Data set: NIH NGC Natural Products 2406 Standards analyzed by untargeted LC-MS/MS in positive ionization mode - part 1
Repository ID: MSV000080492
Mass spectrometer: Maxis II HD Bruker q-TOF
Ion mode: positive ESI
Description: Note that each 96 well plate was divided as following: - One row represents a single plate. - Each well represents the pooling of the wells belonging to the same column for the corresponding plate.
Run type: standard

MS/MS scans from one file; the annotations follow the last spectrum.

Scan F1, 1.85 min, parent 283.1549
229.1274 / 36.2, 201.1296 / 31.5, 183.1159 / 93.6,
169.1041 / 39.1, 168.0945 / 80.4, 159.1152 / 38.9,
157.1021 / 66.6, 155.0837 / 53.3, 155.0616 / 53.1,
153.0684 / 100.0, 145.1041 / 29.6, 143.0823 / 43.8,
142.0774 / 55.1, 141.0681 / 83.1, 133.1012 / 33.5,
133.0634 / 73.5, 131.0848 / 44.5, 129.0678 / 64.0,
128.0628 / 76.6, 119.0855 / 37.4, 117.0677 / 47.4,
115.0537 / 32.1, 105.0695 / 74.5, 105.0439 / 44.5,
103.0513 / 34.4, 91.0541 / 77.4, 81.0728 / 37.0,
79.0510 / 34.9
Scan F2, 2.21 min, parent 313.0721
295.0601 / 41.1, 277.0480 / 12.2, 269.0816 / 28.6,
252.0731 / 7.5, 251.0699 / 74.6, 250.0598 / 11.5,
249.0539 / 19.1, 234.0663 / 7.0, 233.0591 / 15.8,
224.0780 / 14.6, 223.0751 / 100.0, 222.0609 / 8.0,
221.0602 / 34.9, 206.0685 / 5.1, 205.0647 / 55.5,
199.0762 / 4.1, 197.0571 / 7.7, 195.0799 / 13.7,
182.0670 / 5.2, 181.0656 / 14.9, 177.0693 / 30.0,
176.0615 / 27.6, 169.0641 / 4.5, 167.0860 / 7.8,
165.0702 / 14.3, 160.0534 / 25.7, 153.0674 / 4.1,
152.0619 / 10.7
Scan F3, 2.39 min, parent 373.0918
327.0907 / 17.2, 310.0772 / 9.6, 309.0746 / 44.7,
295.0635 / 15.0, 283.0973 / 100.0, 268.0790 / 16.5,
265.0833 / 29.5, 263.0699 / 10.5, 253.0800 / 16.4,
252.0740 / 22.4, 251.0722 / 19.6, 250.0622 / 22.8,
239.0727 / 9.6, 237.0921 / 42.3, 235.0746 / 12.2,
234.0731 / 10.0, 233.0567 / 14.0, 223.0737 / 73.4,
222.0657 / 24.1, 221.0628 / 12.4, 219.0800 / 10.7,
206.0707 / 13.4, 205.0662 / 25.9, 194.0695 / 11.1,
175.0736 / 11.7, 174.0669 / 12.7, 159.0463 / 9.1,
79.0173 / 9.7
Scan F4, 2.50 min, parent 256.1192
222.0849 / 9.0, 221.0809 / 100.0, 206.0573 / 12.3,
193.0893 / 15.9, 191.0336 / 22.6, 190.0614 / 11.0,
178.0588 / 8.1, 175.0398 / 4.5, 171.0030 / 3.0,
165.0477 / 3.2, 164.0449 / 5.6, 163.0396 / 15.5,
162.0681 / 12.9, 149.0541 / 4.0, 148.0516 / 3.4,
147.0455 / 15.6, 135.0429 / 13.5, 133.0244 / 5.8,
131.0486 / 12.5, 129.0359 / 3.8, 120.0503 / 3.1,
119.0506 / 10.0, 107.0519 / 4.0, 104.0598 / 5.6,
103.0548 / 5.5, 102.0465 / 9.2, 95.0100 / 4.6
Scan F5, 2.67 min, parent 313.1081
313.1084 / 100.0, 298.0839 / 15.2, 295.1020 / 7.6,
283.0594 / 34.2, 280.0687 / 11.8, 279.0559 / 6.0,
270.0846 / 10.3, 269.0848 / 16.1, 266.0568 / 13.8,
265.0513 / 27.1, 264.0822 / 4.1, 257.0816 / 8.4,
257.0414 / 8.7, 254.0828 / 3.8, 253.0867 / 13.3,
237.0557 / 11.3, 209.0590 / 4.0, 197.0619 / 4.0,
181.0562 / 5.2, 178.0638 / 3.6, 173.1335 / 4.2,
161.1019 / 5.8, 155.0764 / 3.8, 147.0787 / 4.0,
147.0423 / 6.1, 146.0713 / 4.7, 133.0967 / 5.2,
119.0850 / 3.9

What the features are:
F1 (283.1549): The ion is C15H23O5+. Confidence 0.99.
Peak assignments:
- 201.1296 C14H17O+ (loss of CH6O4)
- 183.1159 C14H15+ (loss of CH8O5)
- 159.1152 C12H15+ (loss of C3H8O5)
- 157.1021 C12H13+ (loss of C3H10O5)
- 155.0837 C12H11+ (loss of C3H12O5)
- 153.0684 C12H9+ (loss of C3H14O5)
- 141.0681 C11H9+ (loss of C4H14O5)
- 133.1012 C10H13+ (loss of C5H10O5)
- 133.0634 C9H9O+ (loss of C6H14O4)
- 131.0848 C10H11+ (loss of C5H12O5)
- 119.0855 C9H11+ (loss of C6H12O5)
- 115.0537 C9H7+ (loss of C6H16O5)
- 105.0695 C8H9+ (loss of C7H14O5)
- 91.0541 C7H7+ (loss of C8H16O5)
F2 (313.0721): Likely formula C17H12O6 ([M+H]+, ion C17H13O6+).
Peak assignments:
- 295.0601 C17H11O5+ (loss of H2O)
- 277.0480 C17H9O4+ (loss of 2 H2O)
- 269.0816 C16H13O4+ (loss of CO2)
- 251.0699 C16H11O3+ (loss of CH2O3)
- 249.0539 C16H9O3+ (loss of CH2O2 + H2O)
- 233.0591 C16H9O2+ (loss of CH4O4)
- 223.0751 C15H11O2+ (loss of C2H2O4)
- 221.0602 C15H9O2+ (loss of C2H4O4)
- 205.0647 C15H9O+ (loss of C2H4O5)
- 199.0762 C13H11O2+ (loss of C4H2O4)
- 195.0799 C14H11O+ (loss of C3H2O5)
- 181.0656 C13H9O+ (loss of C4H4O5)
- 177.0693 C14H9+ (loss of C3H4O6)
- 169.0641 C12H9O+ (loss of C5H4O5)
- 167.0860 C13H11+ (loss of C4H2O6)
- 165.0702 C13H9+ (loss of C4H4O6)
F3 (373.0918): Likely formula C19H16O8 ([M+H]+, ion C19H17O8+). Confidence 0.94.
Structure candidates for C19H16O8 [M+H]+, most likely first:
- COc1cc(C=C2C(=O)OC(c3ccc(O)c(O)c3)C2C(=O)O)ccc1O 6%
- COc1ccc(C=C2C(=O)OC(C(=O)O)C2c2ccc(O)c(O)c2)cc1O 6%
- not listed 88%
Peak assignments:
- 309.0746 C18H13O5+ (loss of CH2O2 + H2O)
- 295.0635 C17H11O5+ (loss of C2H6O3)
- 283.0973 C17H15O4+ (loss of C2H2O4)
- 265.0833 C17H13O3+ (loss of C2H4O5)
- 263.0699 C17H11O3+ (loss of C2H6O5)
- 251.0722 C16H11O3+ (loss of C3H6O5)
- 239.0727 C15H11O3+ (loss of C4H6O5)
- 237.0921 C16H13O2+ (loss of C3H4O6)
- 235.0746 C16H11O2+ (loss of C3H6O6)
- 223.0737 C15H11O2+ (loss of C4H6O6)
- 219.0800 C16H11O+ (loss of C3H6O7)
- 205.0662 C15H9O+ (loss of C4H8O7)
- 175.0736 C11H11O2+ (loss of C8H6O6)
- 79.0173 C5H3O+
F4 (256.1192): The ion is C12H18NO5+. Confidence 1.00.
Peak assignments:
- 221.0809 C12H13O4+ (loss of H2O + NH3)
- 175.0398 C10H7O3+ (loss of C2H11NO2)
- 163.0396 C9H7O3+ (loss of C3H11NO2)
- 147.0455 C9H7O2+ (loss of C3H11NO3)
- 135.0429 C8H7O2+ (loss of C4H11NO3)
- 131.0486 C9H7O+ (loss of C3H11NO4)
- 119.0506 C8H7O+ (loss of C4H11NO4)
- 103.0548 C8H7+ (loss of C4H11NO5)
F5 (313.1081): The ion is C18H17O5+. Confidence 0.96.
Structure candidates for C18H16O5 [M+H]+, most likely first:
- COc1ccc(C=C2OC(=O)c3c(OC)cccc32)cc1OC 8%
- COc1cccc(OC)c1C=C1OC(=O)c2cccc(OC)c21 5%
- 2-[(3,4,5-trimethoxyphenyl)methylidene]-1-benzofuran-3-one, COc1cc(C=C2Oc3ccccc3C2=O)cc(OC)c1OC 3%
- not listed 84%
Peak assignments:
- 313.1084 C18H17O5+ (precursor)
- 283.0594 C16H11O5+ (loss of C2H6)
- 265.0513 C16H9O4+ (loss of C2H8O)
- 257.0816 C15H13O4+ (loss of C3H4O)
- 253.0867 C16H13O3+ (loss of C2H4O2)
- 237.0557 C15H9O3+ (loss of C3H8O2)
- 209.0590 C14H9O2+ (loss of C4H8O3)
- 197.0619 C13H9O2+ (loss of C5H8O3)
- 147.0787 C10H11O+ (loss of C8H6O4)
- 147.0423 C9H7O2+ (loss of C9H10O3)
- 119.0850 C9H11+ (loss of C9H6O5)
